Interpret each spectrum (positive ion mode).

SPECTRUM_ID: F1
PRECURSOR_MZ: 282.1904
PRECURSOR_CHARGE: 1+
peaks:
(56.9655, 6)
(70.0655, 23) <C4H8N+>
(88.0758, 11) <C4H10NO+ (loss of C8H18O5)>
(89.0599, 14) <C4H9O2+ (loss of C8H19NO4)>
(114.0916, 15) <C6H12NO+ (loss of C6H16O5)>
(118.0862, 3) <C5H12NO2+ (loss of C7H16O4)>
(132.1020, 46) <C6H14NO2+ (loss of C6H14O4)>
(163.0285, 3)
(176.1282, 30) <C8H18NO3+ (loss of C4H10O3)>
(220.1548, 8) <C10H22NO4+ (loss of C2H6O2)>
(258.9583, 7)
(260.0071, 8)
(276.9685, 16)
(282.1912, 100) <C12H28NO6+ (precursor)>
Result: Ion C12H28NO6+, likely [M+H]+ of C12H27NO6; structure open. Eluted at 0.4 min.
Possible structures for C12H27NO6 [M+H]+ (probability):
  OCCOCCOCCOCCN(CCO)CCO (0.43)
  OCCOCCNCCOCCOCCOCCO (0.10)
  OCCNCCOCCOCCOCCOCCO (0.04)
  2-[2-[bis[2-(2-hydroxyethoxy)ethyl]amino]ethoxy]ethanol, OCCOCCN(CCOCCO)CCOCCO (0.03)
  something else (0.40)

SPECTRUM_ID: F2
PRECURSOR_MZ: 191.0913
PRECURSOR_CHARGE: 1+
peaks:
(59.0497, 4) <C3H7O+ (loss of C5H8O4)>
(87.0442, 100) <C4H7O2+ (loss of C4H8O3)>
(89.0598, 10) <C4H9O2+ (loss of C4H6O3)>
(103.0391, 40) <C4H7O3+ (loss of C4H8O2)>
(191.0919, 5) <C8H15O5+ (precursor)>
Result: The ion is C8H15O5+. Eluted at 0.5 min.
Possible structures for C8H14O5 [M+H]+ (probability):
  2-(1,3-dioxolan-2-ylmethoxymethyl)-1,3-dioxolane, C1COC(COCC2OCCO2)O1 (0.19)
  2-[2-[2-(2-hydroxyethoxy)ethenoxy]ethenoxy]ethanol, OCCOC=COC=COCCO (0.04)
  something else (0.77)

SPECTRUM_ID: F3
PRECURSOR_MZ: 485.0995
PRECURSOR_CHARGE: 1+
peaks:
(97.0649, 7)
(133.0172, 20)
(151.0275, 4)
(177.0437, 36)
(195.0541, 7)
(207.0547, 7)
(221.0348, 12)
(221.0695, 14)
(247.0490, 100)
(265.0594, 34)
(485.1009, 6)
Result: No confident match or formula. Eluted at 0.5 min.

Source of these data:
MS platform: Q Exactive
Sample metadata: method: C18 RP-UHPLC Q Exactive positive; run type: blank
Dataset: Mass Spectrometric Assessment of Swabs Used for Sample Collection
